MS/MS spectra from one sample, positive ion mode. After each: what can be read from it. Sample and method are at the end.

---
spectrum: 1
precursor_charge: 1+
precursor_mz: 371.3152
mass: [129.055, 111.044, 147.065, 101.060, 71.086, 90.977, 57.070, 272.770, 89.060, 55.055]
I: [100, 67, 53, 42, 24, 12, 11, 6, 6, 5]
label: ["C6H9O3+", "C6H7O2+", "C6H11O4+", "C5H9O2+", "C5H11+", null, "C4H9+ (*CCCC)", null, null, "C4H7+"]
Result: Di(2-ethylhexyl) adipate, C22H42O4, [M+H]+, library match (level 2). SMILES CCCCC(CC)COC(=O)CCCCC(=O)OCC(CC)CCCC. Belongs to Fatty Acyls. It comes off at 7.5 min.

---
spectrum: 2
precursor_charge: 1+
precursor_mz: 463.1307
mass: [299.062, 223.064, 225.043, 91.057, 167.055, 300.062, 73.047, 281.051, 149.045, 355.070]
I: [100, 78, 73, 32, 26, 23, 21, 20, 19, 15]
label: [null, null, null, "C4H11S+", null, null, null, null, null, null]
Result: C23H25F3N2O5S, [M+H-2H2O]+, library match (level 2). SMILES CC1CN(c2ccc(OC(F)(F)F)cc2)CC(C)N1S(=O)(=O)c1cccc2c1CC(C(=O)O)C2. It comes off at 6.4 min.

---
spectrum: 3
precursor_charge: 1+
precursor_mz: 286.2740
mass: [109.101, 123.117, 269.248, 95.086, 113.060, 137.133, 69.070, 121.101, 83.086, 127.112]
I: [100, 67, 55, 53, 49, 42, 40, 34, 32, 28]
label: ["C8H13+", "C9H15+", "C17H33O2+", "C7H11+", "C6H9O2+", "C10H17+", "C5H9+", "C9H13+", "C6H11+", "C8H15O+"]
Result: Likely formula C17H32O2 ([M+NH4]+, ion C17H36NO2+). Estimated probability 0.94. It comes off at 5.7 min.

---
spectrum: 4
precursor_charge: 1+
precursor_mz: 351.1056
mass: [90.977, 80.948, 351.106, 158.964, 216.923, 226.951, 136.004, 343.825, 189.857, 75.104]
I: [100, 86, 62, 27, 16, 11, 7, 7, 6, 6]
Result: No annotation. It comes off at 5.3 min.

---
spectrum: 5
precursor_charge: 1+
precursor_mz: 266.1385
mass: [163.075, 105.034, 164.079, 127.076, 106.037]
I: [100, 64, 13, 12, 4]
label: ["C10H11O2+", "C7H5O+", null, "C7H11O2+", null]
Result: Likely formula C14H16O4 ([M+NH4]+, ion C14H20NO4+). Estimated probability 0.94. It comes off at 4.6 min.

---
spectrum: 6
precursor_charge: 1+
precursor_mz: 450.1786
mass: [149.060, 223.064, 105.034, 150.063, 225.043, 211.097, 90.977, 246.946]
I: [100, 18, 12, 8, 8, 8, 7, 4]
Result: Not annotated. It comes off at 5.8 min.

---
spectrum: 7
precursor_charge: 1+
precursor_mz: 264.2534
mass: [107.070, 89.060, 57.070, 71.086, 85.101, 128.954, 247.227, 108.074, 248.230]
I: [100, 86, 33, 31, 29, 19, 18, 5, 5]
label: ["C4H11O3+", null, "C4H9+", "C5H11+", "C6H13+", null, "C14H31O3+", null, null]
Result: Likely formula C14H30O3 ([M+NH4]+, ion C14H34NO3+). Estimated probability 0.95. It comes off at 5.4 min.
Possible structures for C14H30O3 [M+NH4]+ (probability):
2-(2-decoxyethoxy)ethanol, CCCCCCCCCCOCCOCCO: 0.24
2-[2-(8-methylnonoxy)ethoxy]ethanol, CC(C)CCCCCCCOCCOCCO: 0.08
2-[2-(7-methylnonoxy)ethoxy]ethanol, CCC(C)CCCCCCOCCOCCO: 0.04
none of these: 0.64

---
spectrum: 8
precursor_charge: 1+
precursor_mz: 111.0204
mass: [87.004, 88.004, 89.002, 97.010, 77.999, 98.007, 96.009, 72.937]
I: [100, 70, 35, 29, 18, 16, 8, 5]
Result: No annotation. It comes off at 5.8 min.

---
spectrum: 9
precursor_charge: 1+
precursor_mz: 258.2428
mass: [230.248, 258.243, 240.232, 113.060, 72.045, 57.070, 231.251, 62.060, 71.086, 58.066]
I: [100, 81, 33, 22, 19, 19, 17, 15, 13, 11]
label: ["C14H32NO+", "precursor", "C15H30NO+", "C6H9O2+", "C3H6NO+", "C4H9+", null, "C2H8NO+", "C5H11+", "C3H8N+"]
Result: The ion is C15H32NO2+. Estimated probability 1.00. It comes off at 5.4 min.

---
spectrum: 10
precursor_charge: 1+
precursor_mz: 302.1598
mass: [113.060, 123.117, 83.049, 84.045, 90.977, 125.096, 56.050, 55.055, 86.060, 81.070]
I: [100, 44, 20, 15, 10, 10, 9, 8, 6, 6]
label: ["C6H9O2+", "C9H15+", "C5H7O+", null, null, "C8H13O+", null, "C4H7+", null, "C6H9+"]
Result: The ion is C14H24NO6+. Estimated probability 0.98. It comes off at 4.9 min.

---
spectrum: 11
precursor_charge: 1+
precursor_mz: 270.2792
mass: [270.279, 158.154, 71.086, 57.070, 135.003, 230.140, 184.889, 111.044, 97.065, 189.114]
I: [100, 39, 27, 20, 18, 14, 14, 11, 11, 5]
label: ["precursor", "C9H20NO+", "C5H11+", "C4H9+", null, null, null, null, "C6H9O+", null]
Result: Likely formula C17H35NO ([M+H]+, ion C17H36NO+). Estimated probability 0.90. It comes off at 6.7 min.
Possible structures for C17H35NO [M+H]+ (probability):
N-octylnonanamide, CCCCCCCCNC(=O)CCCCCCCC: 0.14
N,N-bis(2-ethylhexyl)formamide, CCCCC(CC)CN(C=O)CC(CC)CCCC: 0.12
N,N-dioctylformamide, CCCCCCCCN(C=O)CCCCCCCC: 0.04
7-methyl-N-octyloctanamide, CCCCCCCCNC(=O)CCCCCC(C)C: 0.04
none of these: 0.66

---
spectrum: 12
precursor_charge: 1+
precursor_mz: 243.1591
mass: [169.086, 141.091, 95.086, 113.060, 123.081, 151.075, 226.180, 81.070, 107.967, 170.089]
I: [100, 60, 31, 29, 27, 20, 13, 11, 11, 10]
label: ["C9H13O3+", "C8H13O2+", "C7H11+", "C6H9O2+", "C8H11O+", null, null, "C6H9+", null, null]
Result: Likely formula C13H22O4 ([M+H]+, ion C13H23O4+). Estimated probability 0.94. It comes off at 4.6 min.

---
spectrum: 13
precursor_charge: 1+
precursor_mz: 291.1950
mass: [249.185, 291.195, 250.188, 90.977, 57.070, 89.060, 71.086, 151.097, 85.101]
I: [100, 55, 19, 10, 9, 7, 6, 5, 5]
label: ["C16H25O2+", "precursor", null, null, "C4H9+", null, "C5H11+", null, "C6H13+"]
Result: The ion is C18H27O3+. Estimated probability 0.98. It comes off at 5.2 min.

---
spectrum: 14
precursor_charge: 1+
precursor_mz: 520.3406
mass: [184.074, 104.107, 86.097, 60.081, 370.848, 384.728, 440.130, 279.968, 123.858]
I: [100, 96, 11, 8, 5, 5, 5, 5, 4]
label: ["C5H15NO4P+", "C5H14NO+", "C5H12N+", "C3H10N+", null, null, null, null, null]
Result: Fragments are those of a lysophosphatidylcholine. Mass fits LPC 18:2, C26H50NO7P, as [M+H]+. Double-bond position and branching are not determined. It comes off at 5.1 min.

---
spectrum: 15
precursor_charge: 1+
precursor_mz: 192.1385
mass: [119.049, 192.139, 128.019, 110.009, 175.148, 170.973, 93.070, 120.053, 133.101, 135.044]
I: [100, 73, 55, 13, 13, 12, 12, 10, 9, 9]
label: ["C8H7O+", "precursor", null, null, null, null, "C7H9+", null, "C10H13+", null]
Result: The ion is C12H18NO+. Class: Benzene and substituted derivatives. Estimated probability 1.00. It comes off at 4.2 min.

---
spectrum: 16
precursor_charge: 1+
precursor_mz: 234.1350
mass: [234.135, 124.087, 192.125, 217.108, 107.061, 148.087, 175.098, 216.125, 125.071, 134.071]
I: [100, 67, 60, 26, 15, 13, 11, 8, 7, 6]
label: ["precursor", "C6H10N3+", "C9H14N5+", "C11H13N4O+", "C6H7N2+", "C8H10N3+", "C9H11N4+", "C11H14N5+", "C6H9N2O+", "C7H8N3+"]
Result: The ion is C11H16N5O+. Estimated probability 0.99. It comes off at 8.2 min.

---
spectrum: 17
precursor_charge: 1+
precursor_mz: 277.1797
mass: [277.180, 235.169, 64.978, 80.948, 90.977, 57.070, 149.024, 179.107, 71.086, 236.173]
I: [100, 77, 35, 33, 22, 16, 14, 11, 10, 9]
label: ["precursor", "C15H23O2+", null, null, null, "C4H9+", "C8H5O3+", "C11H15O2+", "C5H11+", null]
Result: The ion is C17H25O3+. Estimated probability 0.90. It comes off at 5.6 min.
Possible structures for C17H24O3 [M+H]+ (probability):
(3,6-ditert-butyl-2-formylphenyl) acetate, CC(=O)Oc1c(C(C)(C)C)ccc(C(C)(C)C)c1C=O: 0.05
(2,4-ditert-butyl-6-formylphenyl) acetate, CC(=O)Oc1c(C=O)cc(C(C)(C)C)cc1C(C)(C)C: 0.04
C=C(C)Cc1c(O)cc(C(C)(C)C)c(OC(C)=O)c1C: 0.03
none of these: 0.88

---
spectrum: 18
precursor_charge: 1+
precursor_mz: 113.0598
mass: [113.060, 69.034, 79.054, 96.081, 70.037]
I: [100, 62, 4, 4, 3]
label: ["precursor", "C4H5O+", null, null, null]
Result: The ion is C6H9O2+. Estimated probability 1.00. It comes off at 4.3 min.
Possible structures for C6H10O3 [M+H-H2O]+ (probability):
(Hydroxyethyl)methacrylate, C=C(C)C(=O)OCCO: 0.38
none of these: 0.62

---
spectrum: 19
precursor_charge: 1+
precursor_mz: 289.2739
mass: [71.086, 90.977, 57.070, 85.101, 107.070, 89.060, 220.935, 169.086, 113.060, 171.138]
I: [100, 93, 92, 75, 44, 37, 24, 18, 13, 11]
label: ["C5H11+", null, "C4H9+", "C6H13+", "C4H11O3+", null, null, null, null, null]
Result: Likely formula C17H36O3 ([M+H]+, ion C17H37O3+). Class: Organooxygen compounds. Estimated probability 0.92. It comes off at 6.2 min.
Possible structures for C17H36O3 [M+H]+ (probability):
2-(2-tridecoxyethoxy)ethanol, CCCCCCCCCCCCCOCCOCCO: 0.27
none of these: 0.73

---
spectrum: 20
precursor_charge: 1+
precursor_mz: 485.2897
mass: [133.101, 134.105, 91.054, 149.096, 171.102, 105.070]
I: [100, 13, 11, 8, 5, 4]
label: ["C10H13+", null, "C7H7+", "C10H13O+", null, "C8H9+"]
Result: Level 3: C29H40O6 | [M+H]+ | CCCc1ccc(C2OC(C(O)CO)C3OC(c4ccc(CCC)cc4)OC(CCC)C3O2)cc1 or isomer. It comes off at 6.3 min.

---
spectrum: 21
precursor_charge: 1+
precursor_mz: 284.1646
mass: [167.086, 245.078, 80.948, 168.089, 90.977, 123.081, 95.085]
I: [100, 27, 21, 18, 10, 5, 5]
label: ["C13H11+", null, null, null, null, "C8H11O+", "C7H11+"]
Result: The ion is C18H22NO2+. Class: Benzene and substituted derivatives. Estimated probability 0.95. It comes off at 4.5 min.
Possible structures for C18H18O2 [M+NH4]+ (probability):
benzhydryl 3-methylbut-2-enoate, CC(C)=CC(=O)OC(c1ccccc1)c1ccccc1: 0.15
CC=C(C)C(=O)OC(c1ccccc1)c1ccccc1 (in silico): 0.04
none of these: 0.81

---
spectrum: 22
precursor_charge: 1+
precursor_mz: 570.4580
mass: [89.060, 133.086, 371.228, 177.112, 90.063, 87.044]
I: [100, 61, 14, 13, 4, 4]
label: ["C4H9O2+", "C6H13O3+", "C16H35O9+", "C8H17O4+", null, "C4H7O2+"]
Result: Likely formula C29H60O9 ([M+NH4]+, ion C29H64NO9+). Class: Organooxygen compounds. Estimated probability 0.96. It comes off at 6.2 min.
Possible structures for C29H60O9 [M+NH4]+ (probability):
CCCCCCCCCCCC(C)OCCOCCOCCOCCOCCOCCOCCOCCO: 0.26
CCCCCCCCCCCCCOCCOCCOCCOCCOCCOCCOCCOCCO: 0.14
CCCCCCCCCCC(CC)OCCOCCOCCOCCOCCOCCOCCOCCO (in silico): 0.04
CCCCCCC(CCCCCC)OCCOCCOCCOCCOCCOCCOCCOCCO (in silico): 0.03
none of these: 0.53

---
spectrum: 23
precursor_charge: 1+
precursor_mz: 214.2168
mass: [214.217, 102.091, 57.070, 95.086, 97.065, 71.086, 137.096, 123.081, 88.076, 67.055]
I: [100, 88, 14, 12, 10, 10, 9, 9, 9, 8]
label: ["precursor", "C5H12NO+", "C4H9+", "C7H11+", "C6H9O+", "C5H11+", null, null, "C4H10NO+", "C5H7+"]
Result: The ion is C13H28NO+. Estimated probability 0.99. It comes off at 5.1 min.

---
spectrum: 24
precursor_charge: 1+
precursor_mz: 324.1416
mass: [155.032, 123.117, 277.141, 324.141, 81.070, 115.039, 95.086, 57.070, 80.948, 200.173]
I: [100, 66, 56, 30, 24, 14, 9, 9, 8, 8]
label: ["C5H8NaO4+", "C9H15+", null, "precursor", "C6H9+", "C5H7O3+", "C7H11+", "C4H9+", null, null]
Result: Likely formula C14H23NO6 ([M+Na]+, ion C14H23NNaO6+). Class: Fatty Acyls. Estimated probability 0.93. It comes off at 4.9 min.

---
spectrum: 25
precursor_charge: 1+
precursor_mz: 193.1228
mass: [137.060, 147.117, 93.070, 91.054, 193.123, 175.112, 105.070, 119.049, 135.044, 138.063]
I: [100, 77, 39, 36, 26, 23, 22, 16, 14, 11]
label: ["C8H9O2+", "C11H15+", "C7H9+", "C7H7+", "precursor", "C12H15O+", "C8H9+", "C8H7O+", "C8H7O2+", null]
Result: The ion is C12H17O2+. Estimated probability 0.99. It comes off at 4.6 min.

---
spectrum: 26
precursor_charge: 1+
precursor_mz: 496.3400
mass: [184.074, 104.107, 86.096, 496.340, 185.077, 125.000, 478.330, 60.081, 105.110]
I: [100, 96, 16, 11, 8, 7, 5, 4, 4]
label: ["C5H15NO4P+", "C5H14NO+", "C5H12N+", "precursor", null, "C2H6O4P+", "C24H49NO6P+", "C3H10N+", null]
Result: [M+H]+ of LPC 16:0, C24H50NO7P (rule-based lipid annotation). Branching and the place of the chain on the backbone are not determined. It comes off at 5.3 min.

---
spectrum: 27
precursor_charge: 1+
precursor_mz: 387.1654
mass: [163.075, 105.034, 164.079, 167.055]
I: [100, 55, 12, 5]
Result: Not annotated. It comes off at 5.5 min.

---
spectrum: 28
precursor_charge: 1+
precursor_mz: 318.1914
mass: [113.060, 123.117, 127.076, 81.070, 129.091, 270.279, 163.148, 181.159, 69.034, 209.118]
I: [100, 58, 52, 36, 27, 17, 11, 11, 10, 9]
label: ["C6H9O2+", "C9H15+", "C7H11O2+", "C6H9+", "C7H13O2+", null, "C12H19+", "C12H21O+", "C4H5O+", "C12H17O3+"]
Result: Likely formula C15H24O6 ([M+NH4]+, ion C15H28NO6+). Estimated probability 0.93. It comes off at 4.7 min.

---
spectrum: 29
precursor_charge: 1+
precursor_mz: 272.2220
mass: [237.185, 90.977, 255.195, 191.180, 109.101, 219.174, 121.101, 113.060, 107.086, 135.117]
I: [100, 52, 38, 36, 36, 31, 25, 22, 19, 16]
label: ["C15H25O2+", null, "C15H27O3+", "C14H23+", "C8H13+", "C15H23O+", "C9H13+", "C6H9O2+", "C8H11+", "C10H15+"]
Result: Likely formula C15H26O3 ([M+NH4]+, ion C15H30NO3+). Estimated probability 0.95. It comes off at 4.6 min.

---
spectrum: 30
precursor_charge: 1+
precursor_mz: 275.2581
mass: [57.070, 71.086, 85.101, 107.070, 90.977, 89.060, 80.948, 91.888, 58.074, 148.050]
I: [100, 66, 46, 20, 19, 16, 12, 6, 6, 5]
label: ["C4H9+", "C5H11+", "C6H13+", "C4H11O3+", null, null, null, null, null, null]
Result: Likely formula C16H34O3 ([M+H]+, ion C16H35O3+). Estimated probability 0.93. It comes off at 5.8 min.

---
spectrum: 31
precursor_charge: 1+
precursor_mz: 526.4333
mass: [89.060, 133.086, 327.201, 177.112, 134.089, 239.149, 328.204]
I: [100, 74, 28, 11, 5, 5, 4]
label: [null, null, "C14H31O8+", null, null, "C10H23O6+", null]
Result: Likely formula C27H56O8 ([M+NH4]+, ion C27H60NO8+). Estimated probability 0.98. It comes off at 6.2 min.
Possible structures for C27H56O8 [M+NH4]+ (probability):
CCCCCCCCCCCCCOCCOCCOCCOCCOCCOCCOCCO: 0.19
CCCCCCCCCCCC(C)OCCOCCOCCOCCOCCOCCOCCO (in silico): 0.10
none of these: 0.71

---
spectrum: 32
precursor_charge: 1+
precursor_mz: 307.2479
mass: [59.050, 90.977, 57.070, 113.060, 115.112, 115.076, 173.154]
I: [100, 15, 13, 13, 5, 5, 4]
label: ["C3H7O+", null, "C4H9+", "C6H9O2+", "C7H15O+", "C6H11O2+", "C10H21O2+"]
Result: Likely formula C16H34O5 ([M+H]+, ion C16H35O5+). Estimated probability 0.94. It comes off at 4.5 min.
Possible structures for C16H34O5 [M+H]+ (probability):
CCCCOCC(C)OCC(C)OCC(C)OCC(C)O: 0.30
3-[3-[3-(3-butoxypropoxy)propoxy]propoxy]propan-1-ol, CCCCOCCCOCCCOCCCOCCCO: 0.24
2-[2-[2-(2-butoxypropoxy)propoxy]propoxy]propan-1-ol, CCCCOC(C)COC(C)COC(C)COC(C)CO: 0.05
none of these: 0.41

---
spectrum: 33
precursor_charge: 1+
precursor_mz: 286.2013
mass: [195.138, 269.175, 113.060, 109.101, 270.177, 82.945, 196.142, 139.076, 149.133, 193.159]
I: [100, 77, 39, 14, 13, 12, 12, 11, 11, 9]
label: ["C12H19O2+", "C15H25O4+", "C6H9O2+", "C8H13+", null, null, null, "C8H11O2+", "C11H17+", "C13H21O+"]
Result: Likely formula C15H24O4 ([M+NH4]+, ion C15H28NO4+). Estimated probability 0.94. It comes off at 4.9 min.

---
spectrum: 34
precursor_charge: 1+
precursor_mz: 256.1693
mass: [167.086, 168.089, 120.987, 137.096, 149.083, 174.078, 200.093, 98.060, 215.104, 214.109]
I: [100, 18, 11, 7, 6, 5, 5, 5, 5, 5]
label: ["C13H11+", null, null, "C9H13O+", null, null, null, "C5H8NO+", null, null]
Result: The ion is C17H22NO+. Class: Benzene and substituted derivatives. Estimated probability 0.99. It comes off at 7.7 min.

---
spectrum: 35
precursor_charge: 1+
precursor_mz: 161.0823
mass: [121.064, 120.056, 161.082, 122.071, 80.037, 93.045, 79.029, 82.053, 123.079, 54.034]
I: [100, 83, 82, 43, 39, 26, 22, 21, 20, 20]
label: ["C6H7N3+•", "C6H6N3+", "precursor", "C6H8N3+", "C4H4N2+•", "C5H5N2+", "C4H3N2+", null, null, "C3H4N+"]
Result: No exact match. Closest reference: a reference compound, CCc1noc(C2CN=CNC2)n1 ([M+H-H2O]+ 163.0978), shifted by -2.0157 (-H2). Ion formula C8H9N4+. The scaffold is a hypothesis. It comes off at 7.9 min.

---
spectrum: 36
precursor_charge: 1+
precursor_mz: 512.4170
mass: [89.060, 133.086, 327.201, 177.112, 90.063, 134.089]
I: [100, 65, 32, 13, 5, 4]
label: ["C4H9O2+", "C6H13O3+", "C14H31O8+", "C8H17O4+", null, null]
Result: Likely formula C26H54O8 ([M+NH4]+, ion C26H58NO8+). Class: Organooxygen compounds. Estimated probability 0.96. It comes off at 6.0 min.
Possible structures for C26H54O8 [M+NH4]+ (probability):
Dodecylheptaglycol, CCCCCCCCCCCCOCCOCCOCCOCCOCCOCCOCCO: 0.30
CCCCCCCCCCC(C)OCCOCCOCCOCCOCCOCCOCCO (in silico): 0.05
none of these: 0.65

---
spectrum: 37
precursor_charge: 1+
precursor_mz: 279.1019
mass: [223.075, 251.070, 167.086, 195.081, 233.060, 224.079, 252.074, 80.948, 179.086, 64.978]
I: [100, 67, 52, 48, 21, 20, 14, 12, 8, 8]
label: ["C15H11O2+", "C16H11O3+", "C13H11+", "C14H11O+", "C16H9O2+", null, null, null, "C14H11+", null]
Result: Likely formula C18H14O3 ([M+H]+, ion C18H15O3+). Estimated probability 0.96. It comes off at 5.4 min.
Possible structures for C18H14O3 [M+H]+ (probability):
2-ethoxy-3-phenylnaphthalene-1,4-dione, CCOC1=C(c2ccccc2)C(=O)c2ccccc2C1=O: 0.34
2-ethoxy-6-phenylnaphthalene-1,4-dione, CCOC1=CC(=O)c2cc(-c3ccccc3)ccc2C1=O: 0.12
2-(4-ethoxyphenyl)naphthalene-1,4-dione, CCOc1ccc(C2=CC(=O)c3ccccc3C2=O)cc1: 0.05
2-ethoxy-5-phenylnaphthalene-1,4-dione, CCOC1=CC(=O)c2c(cccc2-c2ccccc2)C1=O: 0.03
none of these: 0.46

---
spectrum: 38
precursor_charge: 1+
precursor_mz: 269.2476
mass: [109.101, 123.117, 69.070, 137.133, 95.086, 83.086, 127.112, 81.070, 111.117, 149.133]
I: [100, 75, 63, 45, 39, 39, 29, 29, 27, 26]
label: ["C8H13+", "C9H15+", "C5H9+", "C10H17+", "C7H11+", "C6H11+", "C8H15O+", "C6H9+", "C8H15+", null]
Result: The ion is C17H33O2+. Estimated probability 1.00. It comes off at 5.7 min.

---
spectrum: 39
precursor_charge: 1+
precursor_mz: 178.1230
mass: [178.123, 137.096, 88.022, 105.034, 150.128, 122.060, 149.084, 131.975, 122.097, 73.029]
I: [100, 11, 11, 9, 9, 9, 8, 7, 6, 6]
label: ["precursor", "C9H13O+", null, "C7H5O+", "C10H16N+", "C7H8NO+", "C9H11NO+•", null, "C8H12N+", null]
Result: The ion is C11H16NO+. Class: Benzene and substituted derivatives. Estimated probability 0.99. It comes off at 4.3 min.

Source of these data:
Sample: blank or medium control
Accession: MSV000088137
